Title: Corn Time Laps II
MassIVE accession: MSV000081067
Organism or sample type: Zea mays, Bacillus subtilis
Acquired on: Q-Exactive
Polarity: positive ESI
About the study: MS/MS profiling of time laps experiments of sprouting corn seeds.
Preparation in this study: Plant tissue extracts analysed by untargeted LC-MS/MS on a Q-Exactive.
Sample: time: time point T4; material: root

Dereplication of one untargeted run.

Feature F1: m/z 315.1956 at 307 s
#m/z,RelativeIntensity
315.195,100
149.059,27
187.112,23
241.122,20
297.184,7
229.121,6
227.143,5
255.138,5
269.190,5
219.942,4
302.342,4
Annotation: The ion is C20H27O3+. Estimated probability 0.99.
Annotated peaks: 149.059 = C9H9O2+ (loss of C11H18O) | 187.112 = C13H15O+ (loss of C7H12O2) | 227.143 = C16H19O+ (loss of C4H8O2) | 241.122 = C16H17O2+ (loss of C4H10O) | 255.138 = C17H19O2+ (loss of C3H8O) | 269.190 = C19H25O+ (loss of CH2O2) | 297.184 = C20H25O2+ (loss of H2O) | 315.195 = C20H27O3+ (precursor)

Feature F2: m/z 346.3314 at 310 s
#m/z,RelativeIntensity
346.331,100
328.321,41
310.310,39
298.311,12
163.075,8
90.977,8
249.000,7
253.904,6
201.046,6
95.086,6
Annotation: Ion C20H44NO3+, likely [M+H]+ of C20H43NO3; structure open. Estimated probability 0.93.
Annotated peaks: 95.086 = C7H11+ | 298.311 = C19H40NO+ (loss of CH4O2) | 310.310 = C20H40NO+ (loss of 2 H2O) | 328.321 = C20H42NO2+ (loss of H2O) | 346.331 = C20H44NO3+ (precursor)

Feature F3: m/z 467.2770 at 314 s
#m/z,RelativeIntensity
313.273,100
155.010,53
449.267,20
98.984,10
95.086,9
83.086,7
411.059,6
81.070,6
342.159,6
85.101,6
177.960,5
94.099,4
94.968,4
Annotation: Ion formula probably C22H44O8P+. Estimated probability 0.81.
Annotated peaks: 81.070 = C6H9+ | 83.086 = C6H11+ | 85.101 = C6H13+ | 95.086 = C7H11+ | 98.984 = H4O4P+ | 155.010 = C3H8O5P+ | 313.273 = C19H37O3+ (loss of C3H7O5P) | 449.267 = C22H42O7P+ (loss of H2O)

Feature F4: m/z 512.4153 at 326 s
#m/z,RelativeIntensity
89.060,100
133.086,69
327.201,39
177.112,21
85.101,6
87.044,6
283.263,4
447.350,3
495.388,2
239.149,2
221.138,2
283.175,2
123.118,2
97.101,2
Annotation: Ion C26H58NO8+, likely [M+NH4]+ of C26H54O8; structure open. Estimated probability 0.96.
Candidates for C26H54O8 [M+NH4]+, with the chance of each: Dodecylheptaglycol, CCCCCCCCCCCCOCCOCCOCCOCCOCCOCCOCCO (0.30) | CCCCCCCCCCC(C)OCCOCCOCCOCCOCCOCCOCCO (in silico) (0.05) | something else (0.65)
Annotated peaks: 85.101 = C6H13+ | 87.044 = C4H7O2+ | 89.060 = C4H9O2+ | 133.086 = C6H13O3+ | 177.112 = C8H17O4+ | 327.201 = C14H31O8+ (loss of C12H27N)

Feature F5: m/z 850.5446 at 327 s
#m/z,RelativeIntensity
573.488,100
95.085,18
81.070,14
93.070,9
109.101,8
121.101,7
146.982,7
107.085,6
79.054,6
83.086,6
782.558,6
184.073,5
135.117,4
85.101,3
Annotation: Ion C43H81NO13P+, likely [M+NH4]+ of C43H77O13P; structure open. Estimated probability 0.98.
Annotated peaks: 79.054 = C6H7+ | 81.070 = C6H9+ | 83.086 = C6H11+ | 93.070 = C7H9+ | 95.085 = C7H11+ | 107.085 = C8H11+ | 109.101 = C8H13+ | 121.101 = C9H13+ | 135.117 = C10H15+ | 184.073 = C5H15NO4P+ | 573.488 = C37H65O4+
